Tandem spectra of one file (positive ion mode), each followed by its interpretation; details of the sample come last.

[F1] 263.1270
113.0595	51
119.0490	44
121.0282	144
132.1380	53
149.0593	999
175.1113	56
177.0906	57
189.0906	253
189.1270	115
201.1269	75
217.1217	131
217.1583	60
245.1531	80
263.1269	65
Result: Ion formula C15H19O4+; adduct and structure open. Retention time: 6.7 min.
Fragment ions: 113.0595: C6H9O2+; 119.0490: C8H7O+; 121.0282: C7H5O2+; 149.0593: C9H9O2+; 175.1113: C12H15O+ (C3H4O3 lost); 177.0906: C11H13O2+ (C4H6O2 lost); 189.0906: C12H13O2+ (C3H6O2 lost); 189.1270: C13H17O+ (C2H2O3 lost); 201.1269: C14H17O+ (CH2O3 lost); 217.1217: C14H17O2+ (CH2O2 lost); 263.1269: C15H19O4+ precursor

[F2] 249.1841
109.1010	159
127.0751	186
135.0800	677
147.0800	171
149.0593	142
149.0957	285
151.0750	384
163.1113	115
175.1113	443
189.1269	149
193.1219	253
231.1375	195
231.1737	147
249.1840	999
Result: Ion formula C16H25O2+; adduct and structure open. Retention time: 8.6 min.
Fragment ions: 109.1010: C8H13+; 127.0751: C7H11O2+; 135.0800: C9H11O+; 147.0800: C10H11O+; 149.0593: C9H9O2+; 149.0957: C10H13O+; 151.0750: C9H11O2+ (C7H14 lost); 163.1113: C11H15O+ (C5H10O lost); 175.1113: C12H15O+ (C4H10O lost); 189.1269: C13H17O+ (C3H8O lost); 193.1219: C12H17O2+ (C4H8 lost); 231.1737: C16H23O+ (H2O lost); 249.1840: C16H25O2+ precursor

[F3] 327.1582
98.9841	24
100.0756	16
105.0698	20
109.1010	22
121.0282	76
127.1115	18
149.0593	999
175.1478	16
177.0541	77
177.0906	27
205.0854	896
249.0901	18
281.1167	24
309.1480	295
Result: Ion formula C20H23O4+; adduct and structure open. Likely class: Organooxygen compounds. Retention time: 9.6 min.
Fragment ions: 121.0282: C7H5O2+; 149.0593: C9H9O2+; 177.0541: C10H9O3+; 205.0854: C12H13O3+; 309.1480: C20H21O3+ (H2O lost)

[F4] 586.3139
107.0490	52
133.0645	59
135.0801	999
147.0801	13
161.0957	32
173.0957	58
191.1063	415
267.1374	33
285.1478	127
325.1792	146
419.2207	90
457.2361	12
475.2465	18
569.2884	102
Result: Likely formula C36H40O6 ([M+NH4]+, ion C36H44NO6+). Likely class: Benzene and substituted derivatives. Retention time: 13.7 min.
Fragment ions: 107.0490: C7H7O+; 133.0645: C9H9O+; 135.0801: C9H11O+; 173.0957: C12H13O+; 191.1063: C12H15O2+; 285.1478: C18H21O3+; 325.1792: C21H25O3+; 419.2207: C27H31O4+; 569.2884: C36H41O6+ (NH3 lost)
Ranked candidates for C36H40O6 [M+NH4]+: CC(C)(c1ccc(O)cc1)c1ccc(OCC(O)COc2ccc(C(C)(C)c3ccc(OCC4CO4)cc3)cc2)cc1, p=0.22; CC1(C)c2ccc(cc2)OCC(O)COc2ccc(cc2)C(C)(C)c2ccc(cc2)OCC(O)COc2ccc1cc2, p=0.22; other, p=0.56

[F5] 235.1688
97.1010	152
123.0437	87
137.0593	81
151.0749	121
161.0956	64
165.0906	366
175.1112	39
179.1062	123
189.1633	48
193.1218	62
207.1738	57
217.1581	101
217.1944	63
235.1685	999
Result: Likely formula C15H22O2 ([M+H]+, ion C15H23O2+). Retention time: 11.8 min.
Fragment ions: 97.1010: C7H13+; 123.0437: C7H7O2+; 137.0593: C8H9O2+ (C7H14 lost); 151.0749: C9H11O2+ (C6H12 lost); 161.0956: C11H13O+ (C4H10O lost); 165.0906: C10H13O2+ (C5H10 lost); 175.1112: C12H15O+ (C3H8O lost); 179.1062: C11H15O2+ (C4H8 lost); 189.1633: C14H21+ (CH2O2 lost); 193.1218: C12H17O2+ (C3H6 lost); 207.1738: C14H23O+ (CO lost); 217.1581: C15H21O+ (H2O lost); 235.1685: C15H23O2+ precursor

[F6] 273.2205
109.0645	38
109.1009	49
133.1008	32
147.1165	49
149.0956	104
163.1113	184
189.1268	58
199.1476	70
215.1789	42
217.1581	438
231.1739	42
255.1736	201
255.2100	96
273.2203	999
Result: Ion formula C19H29O+; adduct and structure open. Retention time: 16.1 min.
Fragment ions: 109.0645: C7H9O+; 109.1009: C8H13+; 133.1008: C10H13+; 147.1165: C11H15+; 149.0956: C10H13O+; 163.1113: C11H15O+; 189.1268: C13H17O+ (C6H12 lost); 199.1476: C15H19+ (C4H10O lost); 215.1789: C16H23+ (C3H6O lost); 217.1581: C15H21O+ (C4H8 lost); 231.1739: C16H23O+ (C3H6 lost); 255.2100: C19H27+ (H2O lost); 273.2203: C19H29O+ precursor

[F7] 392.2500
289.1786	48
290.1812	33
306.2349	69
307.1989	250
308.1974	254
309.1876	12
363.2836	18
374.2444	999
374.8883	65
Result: Likely formula C21H33N3O4 ([M+H]+, ion C21H34N3O4+). Likely class: Benzene and substituted derivatives. Retention time: 11.6 min.
Fragment ions: 289.1786: C18H25O3+; 374.2444: C21H32N3O3+ (H2O lost)
Ranked candidates for C21H33N3O4 [M+H]+: CC(C)(C)C(=O)Nc1cc(NC(=O)C(C)(C)C)c(O)c(NC(=O)C(C)(C)C)c1 (in silico), p=0.04; CC(C)CC(=O)Nc1cc(NC(=O)CC(C)C)c(O)c(NC(=O)CC(C)C)c1 (in silico), p=0.04; CCCCC(=O)Nc1cc(NC(=O)CCCC)c(O)c(NC(=O)CCCC)c1 (in silico), p=0.03; other, p=0.89

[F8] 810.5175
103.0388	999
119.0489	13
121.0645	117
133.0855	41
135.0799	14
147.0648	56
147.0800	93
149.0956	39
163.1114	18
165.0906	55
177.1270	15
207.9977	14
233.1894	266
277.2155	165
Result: Likely formula C40H72O15 ([M+NH4]+, ion C40H76NO15+). Likely class: Benzene and substituted derivatives. Retention time: 14.2 min.
Fragment ions: 103.0388: C4H7O3+; 121.0645: C8H9O+; 133.0855: C6H13O3+; 147.0648: C6H11O4+; 147.0800: C10H11O+; 165.0906: C10H13O2+; 233.1894: C16H25O+; 277.2155: C18H29O2+
Ranked candidates for C40H72O15 [M+NH4]+: CCCCCCCCc1ccc(OCCOCCOCCOCCOCCOCCOCCOCCOCCOCCOCCOCCOCC(=O)O)cc1, p=0.25; CC(C)(C)CC(C)(C)c1ccc(OCCOCCOCCOCCOCCOCCOCCOCCOCCOCCOCCOCCOCC(=O)O)cc1 (in silico), p=0.13; other, p=0.62

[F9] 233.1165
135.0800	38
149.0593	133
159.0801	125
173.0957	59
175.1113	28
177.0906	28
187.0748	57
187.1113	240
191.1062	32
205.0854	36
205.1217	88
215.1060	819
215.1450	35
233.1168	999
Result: Ion formula C14H17O3+; adduct and structure open. Retention time: 6.7 min.
Fragment ions: 135.0800: C9H11O+ (C5H6O2 lost); 149.0593: C9H9O2+ (C5H8O lost); 159.0801: C11H11O+ (C3H6O2 lost); 173.0957: C12H13O+ (C2H4O2 lost); 187.0748: C12H11O2+ (C2H6O lost); 187.1113: C13H15O+ (CH2O2 lost); 205.0854: C12H13O3+ (C2H4 lost); 205.1217: C13H17O2+ (CO lost); 215.1060: C14H15O2+ (H2O lost); 233.1168: C14H17O3+ precursor

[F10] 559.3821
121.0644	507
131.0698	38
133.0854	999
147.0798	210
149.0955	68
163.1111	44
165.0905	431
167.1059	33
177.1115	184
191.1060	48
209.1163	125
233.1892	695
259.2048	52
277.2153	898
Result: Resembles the [M+H]+ spectrum of Nonoxynol-9 (CCCCCCCCCc1ccc(OCCOCCOCCOCCOCCOCCOCCOCCOCCO)cc1, m/z 617.4259); the precursor differs by -C3H6O. (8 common, 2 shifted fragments) Likely C30H54O9, observed as [M+H]+. The formula is firmer than the structure. Retention time: 13.6 min.
Fragment ions: 121.0644: C8H9O+; 133.0854: C6H13O3+; 147.0798: C10H11O+; 165.0905: C10H13O2+; 177.1115: C8H17O4+; 209.1163: C12H17O3+; 233.1892: C16H25O+; 277.2153: C18H29O2+

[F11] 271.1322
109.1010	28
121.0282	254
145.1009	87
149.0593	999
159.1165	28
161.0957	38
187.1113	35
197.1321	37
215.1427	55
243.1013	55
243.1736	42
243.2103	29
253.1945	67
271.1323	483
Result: Likely formula C17H18O3 ([M+H]+, ion C17H19O3+). Likely class: Benzene and substituted derivatives. Retention time: 11.0 min.
Fragment ions: 121.0282: C7H5O2+; 145.1009: C11H13+; 149.0593: C9H9O2+; 215.1427: C15H19O+ (C2O2 lost); 243.1013: C15H15O3+ (C2H4 lost); 271.1323: C17H19O3+ precursor
Ranked candidates for C17H18O3 [M+H]+: bis(4-ethoxyphenyl)methanone, CCOc1ccc(C(=O)c2ccc(OCC)cc2)cc1, p=0.57; bis(3-ethyl-4-hydroxyphenyl)methanone, CCc1cc(C(=O)c2ccc(O)c(CC)c2)ccc1O, p=0.03; other, p=0.40

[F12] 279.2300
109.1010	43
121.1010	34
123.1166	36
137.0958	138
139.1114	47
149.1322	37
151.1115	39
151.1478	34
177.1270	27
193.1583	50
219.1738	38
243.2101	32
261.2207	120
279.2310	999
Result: Ion formula C18H31O2+; adduct and structure open. Retention time: 10.3 min.
Fragment ions: 109.1010: C8H13+; 121.1010: C9H13+; 123.1166: C9H15+; 137.0958: C9H13O+; 139.1114: C9H15O+; 149.1322: C11H17+; 151.1115: C10H15O+; 151.1478: C11H19+; 177.1270: C12H17O+; 193.1583: C13H21O+ (C5H10O lost); 219.1738: C15H23O+ (C3H8O lost); 243.2101: C18H27+ (2 H2O lost); 261.2207: C18H29O+ (H2O lost); 279.2310: C18H31O2+ precursor

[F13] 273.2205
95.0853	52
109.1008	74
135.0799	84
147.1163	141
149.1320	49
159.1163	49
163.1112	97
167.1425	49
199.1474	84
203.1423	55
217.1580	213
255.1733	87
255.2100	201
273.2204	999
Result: Ion formula C19H29O+; adduct and structure open. Retention time: 17.6 min.
Fragment ions: 95.0853: C7H11+; 109.1008: C8H13+; 135.0799: C9H11O+; 147.1163: C11H15+; 149.1320: C11H17+; 159.1163: C12H15+; 163.1112: C11H15O+; 167.1425: C11H19O+; 199.1474: C15H19+ (C4H10O lost); 203.1423: C14H19O+ (C5H10 lost); 217.1580: C15H21O+ (C4H8 lost); 255.2100: C19H27+ (H2O lost); 273.2204: C19H29O+ precursor

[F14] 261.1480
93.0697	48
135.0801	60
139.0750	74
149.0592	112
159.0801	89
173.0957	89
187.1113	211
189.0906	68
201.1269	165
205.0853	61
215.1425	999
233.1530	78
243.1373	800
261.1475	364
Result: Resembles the [M+H-H2O]+ spectrum of parthenolide (C=C1C(=O)OC2C1CCC(C)=CCCC1(C)OC21, m/z 231.1380); the precursor differs by +CH2O. 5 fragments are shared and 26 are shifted. Ion formula C16H21O3+. The formula is firmer than the structure. Retention time: 9.5 min.
Fragment ions: 93.0697: C7H9+; 135.0801: C9H11O+; 149.0592: C9H9O2+; 159.0801: C11H11O+; 173.0957: C12H13O+ (C4H8O2 lost); 187.1113: C13H15O+ (C3H6O2 lost); 189.0906: C12H13O2+ (C4H8O lost); 201.1269: C14H17O+ (C2H4O2 lost); 205.0853: C12H13O3+ (C4H8 lost); 215.1425: C15H19O+ (CH2O2 lost); 233.1530: C15H21O2+ (CO lost); 243.1373: C16H19O2+ (H2O lost); 261.1475: C16H21O3+ precursor

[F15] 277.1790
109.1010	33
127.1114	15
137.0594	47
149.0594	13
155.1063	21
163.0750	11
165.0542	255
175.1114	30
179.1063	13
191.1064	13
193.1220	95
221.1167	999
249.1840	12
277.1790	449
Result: Ion formula C17H25O3+; adduct and structure open. Retention time: 10.1 min.
Fragment ions: 137.0594: C8H9O2+; 165.0542: C9H9O3+; 193.1220: C12H17O2+ (C5H8O lost); 221.1167: C13H17O3+ (C4H8 lost); 277.1790: C17H25O3+ precursor

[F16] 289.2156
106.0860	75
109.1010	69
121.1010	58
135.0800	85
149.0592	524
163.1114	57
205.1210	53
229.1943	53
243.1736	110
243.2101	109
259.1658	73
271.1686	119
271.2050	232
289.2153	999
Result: Ion formula C19H29O2+; adduct and structure open. Retention time: 11.8 min.
Fragment ions: 109.1010: C8H13+; 121.1010: C9H13+; 135.0800: C9H11O+; 149.0592: C9H9O2+; 163.1114: C11H15O+; 205.1210: C13H17O2+ (C6H12 lost); 229.1943: C17H25+ (C2H4O2 lost); 243.1736: C17H23O+ (C2H6O lost); 243.2101: C18H27+ (CH2O2 lost); 271.2050: C19H27O+ (H2O lost); 289.2153: C19H29O2+ precursor

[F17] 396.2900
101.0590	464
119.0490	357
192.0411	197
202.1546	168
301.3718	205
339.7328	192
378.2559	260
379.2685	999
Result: Unassigned. Retention time: 8.2 min.

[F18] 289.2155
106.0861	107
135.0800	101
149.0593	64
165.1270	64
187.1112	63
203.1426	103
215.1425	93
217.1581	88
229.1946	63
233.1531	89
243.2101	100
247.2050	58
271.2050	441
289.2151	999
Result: Ion formula C19H29O2+; adduct and structure open. Retention time: 15.6 min.
Fragment ions: 135.0800: C9H11O+; 149.0593: C9H9O2+; 165.1270: C11H17O+; 187.1112: C13H15O+; 203.1426: C14H19O+ (C5H10O lost); 215.1425: C15H19O+ (C4H10O lost); 217.1581: C15H21O+ (C4H8O lost); 229.1946: C17H25+ (C2H4O2 lost); 233.1531: C15H21O2+ (C4H8 lost); 243.2101: C18H27+ (CH2O2 lost); 247.2050: C17H27O+ (C2H2O lost); 271.2050: C19H27O+ (H2O lost); 289.2151: C19H29O2+ precursor

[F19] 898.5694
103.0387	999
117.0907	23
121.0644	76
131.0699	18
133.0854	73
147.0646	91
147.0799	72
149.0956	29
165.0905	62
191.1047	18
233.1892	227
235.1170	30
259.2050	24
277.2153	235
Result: Likely formula C44H80O17 ([M+NH4]+, ion C44H84NO17+). Retention time: 13.9 min.
Fragment ions: 103.0387: C4H7O3+; 121.0644: C8H9O+; 133.0854: C6H13O3+; 147.0646: C6H11O4+; 147.0799: C10H11O+; 165.0905: C10H13O2+; 233.1892: C16H25O+; 277.2153: C18H29O2+
Ranked candidates for C44H80O17 [M+NH4]+: CCCCCCCCc1ccc(OCCOCCOCCOCCOCCOCCOCCOCCOCCOCCOCCOCCOCCOCCOCC(=O)O)cc1, p=0.23; CC(C)(C)CC(C)(C)c1ccc(OCCOCCOCCOCCOCCOCCOCCOCCOCCOCCOCCOCCOCCOCCOCC(=O)O)cc1 (in silico), p=0.09; other, p=0.68

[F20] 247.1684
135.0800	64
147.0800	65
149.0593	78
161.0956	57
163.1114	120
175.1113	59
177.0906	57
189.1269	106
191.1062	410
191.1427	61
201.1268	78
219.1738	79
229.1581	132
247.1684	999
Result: Likely formula C16H22O2 ([M+H]+, ion C16H23O2+). Retention time: 10.2 min.
Fragment ions: 135.0800: C9H11O+; 147.0800: C10H11O+; 149.0593: C9H9O2+ (C7H14 lost); 161.0956: C11H13O+ (C5H10O lost); 163.1114: C11H15O+ (C5H8O lost); 175.1113: C12H15O+ (C4H8O lost); 177.0906: C11H13O2+ (C5H10 lost); 189.1269: C13H17O+ (C3H6O lost); 191.1062: C12H15O2+ (C4H8 lost); 191.1427: C13H19O+ (C3H4O lost); 201.1268: C14H17O+ (C2H6O lost); 219.1738: C15H23O+ (CO lost); 229.1581: C16H21O+ (H2O lost); 247.1684: C16H23O2+ precursor

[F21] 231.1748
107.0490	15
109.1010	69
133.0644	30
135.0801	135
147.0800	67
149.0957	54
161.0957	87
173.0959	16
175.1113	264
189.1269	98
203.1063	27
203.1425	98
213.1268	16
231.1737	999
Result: Ion formula C16H23O+; adduct and structure open. Retention time: 9.4 min.
Fragment ions: 107.0490: C7H7O+; 109.1010: C8H13+; 133.0644: C9H9O+ (C7H14 lost); 135.0801: C9H11O+ (C7H12 lost); 147.0800: C10H11O+ (C6H12 lost); 149.0957: C10H13O+ (C6H10 lost); 161.0957: C11H13O+ (C5H10 lost); 173.0959: C12H13O+ (C4H10 lost); 175.1113: C12H15O+ (C4H8 lost); 189.1269: C13H17O+ (C3H6 lost); 203.1425: C14H19O+ (C2H4 lost); 231.1737: C16H23O+ precursor

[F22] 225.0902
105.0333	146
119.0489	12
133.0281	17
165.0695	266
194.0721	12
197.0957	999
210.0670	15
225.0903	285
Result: Ion formula C15H13O2+; adduct and structure open. Retention time: 8.7 min.
Fragment ions: 105.0333: C7H5O+; 165.0695: C13H9+ (C2H4O2 lost); 197.0957: C14H13O+ (CO lost); 225.0903: C15H13O2+ precursor

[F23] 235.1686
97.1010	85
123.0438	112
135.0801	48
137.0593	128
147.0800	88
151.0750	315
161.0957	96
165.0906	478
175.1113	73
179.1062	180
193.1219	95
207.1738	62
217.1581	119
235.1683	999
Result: Likely formula C15H22O2 ([M+H]+, ion C15H23O2+). Likely class: Organooxygen compounds. Retention time: 15.2 min.
Fragment ions: 97.1010: C7H13+; 123.0438: C7H7O2+; 135.0801: C9H11O+; 137.0593: C8H9O2+ (C7H14 lost); 147.0800: C10H11O+ (C5H12O lost); 151.0750: C9H11O2+ (C6H12 lost); 161.0957: C11H13O+ (C4H10O lost); 165.0906: C10H13O2+ (C5H10 lost); 175.1113: C12H15O+ (C3H8O lost); 179.1062: C11H15O2+ (C4H8 lost); 193.1219: C12H17O2+ (C3H6 lost); 207.1738: C14H23O+ (CO lost); 217.1581: C15H21O+ (H2O lost); 235.1683: C15H23O2+ precursor

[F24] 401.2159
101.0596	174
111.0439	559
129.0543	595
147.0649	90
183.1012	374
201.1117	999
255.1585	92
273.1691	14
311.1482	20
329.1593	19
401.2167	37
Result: Ion formula C20H33O8+; adduct and structure open. Likely class: Carboxylic acids and derivatives. Retention time: 7.1 min.
Fragment ions: 101.0596: C5H9O2+; 111.0439: C6H7O2+; 129.0543: C6H9O3+; 147.0649: C6H11O4+; 183.1012: C10H15O3+; 201.1117: C10H17O4+; 255.1585: C14H23O4+; 401.2167: C20H33O8+ precursor

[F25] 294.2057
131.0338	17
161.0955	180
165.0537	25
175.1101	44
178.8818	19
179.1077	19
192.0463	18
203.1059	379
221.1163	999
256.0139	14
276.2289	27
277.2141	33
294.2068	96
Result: Ion formula C17H28NO3+; adduct and structure open. Likely class: Benzene and substituted derivatives. Retention time: 11.7 min.
Fragment ions: 161.0955: C11H13O+; 221.1163: C13H17O3+ (C4H11N lost); 294.2068: C17H28NO3+ precursor

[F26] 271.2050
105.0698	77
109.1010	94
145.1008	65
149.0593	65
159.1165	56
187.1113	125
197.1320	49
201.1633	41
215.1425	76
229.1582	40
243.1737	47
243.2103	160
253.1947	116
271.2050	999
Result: Ion formula C19H27O+; adduct and structure open. Retention time: 12.1 min.
Fragment ions: 105.0698: C8H9+; 109.1010: C8H13+; 145.1008: C11H13+; 159.1165: C12H15+; 187.1113: C13H15O+ (C6H12 lost); 197.1320: C15H17+ (C4H10O lost); 201.1633: C15H21+ (C4H6O lost); 215.1425: C15H19O+ (C4H8 lost); 229.1582: C16H21O+ (C3H6 lost); 243.1737: C17H23O+ (C2H4 lost); 243.2103: C18H27+ (CO lost); 253.1947: C19H25+ (H2O lost); 271.2050: C19H27O+ precursor

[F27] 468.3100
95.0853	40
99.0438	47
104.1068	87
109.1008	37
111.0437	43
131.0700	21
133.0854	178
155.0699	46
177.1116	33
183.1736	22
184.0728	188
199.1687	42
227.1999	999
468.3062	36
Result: Ion C29H42NO4+; neutral C29H41NO4, RDBE 10; structure open. Retention time: 13.8 min.
Fragment ions: 99.0438: C5H7O2+; 104.1068: C5H14NO+; 111.0437: C6H7O2+; 155.0699: C8H11O3+; 184.0728: C9H12O4+•; 199.1687: C12H23O2+; 227.1999: C14H27O2+; 468.3062: C29H42NO4+ precursor

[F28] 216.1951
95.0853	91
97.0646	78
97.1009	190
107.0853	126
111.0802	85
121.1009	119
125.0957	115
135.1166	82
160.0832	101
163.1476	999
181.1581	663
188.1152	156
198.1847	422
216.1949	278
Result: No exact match. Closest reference: 3-hydroxylauric acid, CCCCCCCCCC(O)CC(=O)O ([M+H]+ 217.1798), shifted by -0.9840 (+HN -O). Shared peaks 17, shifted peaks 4. So [M+H]+ of C12H25NO2. Treat the relationship as a lead only. Retention time: 5.5 min.
Fragment ions: 95.0853: C7H11+; 97.0646: C6H9O+; 97.1009: C7H13+; 107.0853: C8H11+; 111.0802: C7H11O+; 121.1009: C9H13+ (C3H13NO2 lost); 135.1166: C10H15+ (C2H11NO2 lost); 163.1476: C12H19+ (2 H2O + NH3 lost); 181.1581: C12H21O+ (H2O + NH3 lost); 198.1847: C12H24NO+ (H2O lost); 216.1949: C12H26NO2+ precursor

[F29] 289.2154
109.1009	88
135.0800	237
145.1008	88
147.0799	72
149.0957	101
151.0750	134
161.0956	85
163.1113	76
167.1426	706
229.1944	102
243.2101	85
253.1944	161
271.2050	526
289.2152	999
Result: Ion formula C19H29O2+; adduct and structure open. Retention time: 13.8 min.
Fragment ions: 109.1009: C8H13+; 135.0800: C9H11O+; 145.1008: C11H13+; 147.0799: C10H11O+; 149.0957: C10H13O+; 151.0750: C9H11O2+; 161.0956: C11H13O+; 163.1113: C11H15O+; 167.1426: C11H19O+; 229.1944: C17H25+ (C2H4O2 lost); 243.2101: C18H27+ (CH2O2 lost); 253.1944: C19H25+ (2 H2O lost); 271.2050: C19H27O+ (H2O lost); 289.2152: C19H29O2+ precursor

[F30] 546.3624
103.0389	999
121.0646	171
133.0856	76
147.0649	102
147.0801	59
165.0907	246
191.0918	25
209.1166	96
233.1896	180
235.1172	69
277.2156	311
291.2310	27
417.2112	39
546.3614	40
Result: Likely formula C28H48O9 ([M+NH4]+, ion C28H52NO9+). Likely class: Benzene and substituted derivatives. Retention time: 15.9 min.
Fragment ions: 103.0389: C4H7O3+; 121.0646: C8H9O+; 133.0856: C6H13O3+; 147.0649: C6H11O4+; 147.0801: C10H11O+; 165.0907: C10H13O2+; 209.1166: C12H17O3+; 233.1896: C16H25O+; 235.1172: C10H19O6+; 277.2156: C18H29O2+; 546.3614: C28H52NO9+ precursor
Ranked candidates for C28H48O9 [M+NH4]+: CC(C)(C)CC(C)(C)c1ccc(OCCOCCOCCOCCOCCOCCOCC(=O)O)cc1 (in silico), p=0.21; other, p=0.79

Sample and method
Sample origin: Homo sapiens
Acquired on: LTQ Orbitrap Velos
Treatment: mock infection (control)
Time: 0 h
Material: primary lung fibroblasts
Method: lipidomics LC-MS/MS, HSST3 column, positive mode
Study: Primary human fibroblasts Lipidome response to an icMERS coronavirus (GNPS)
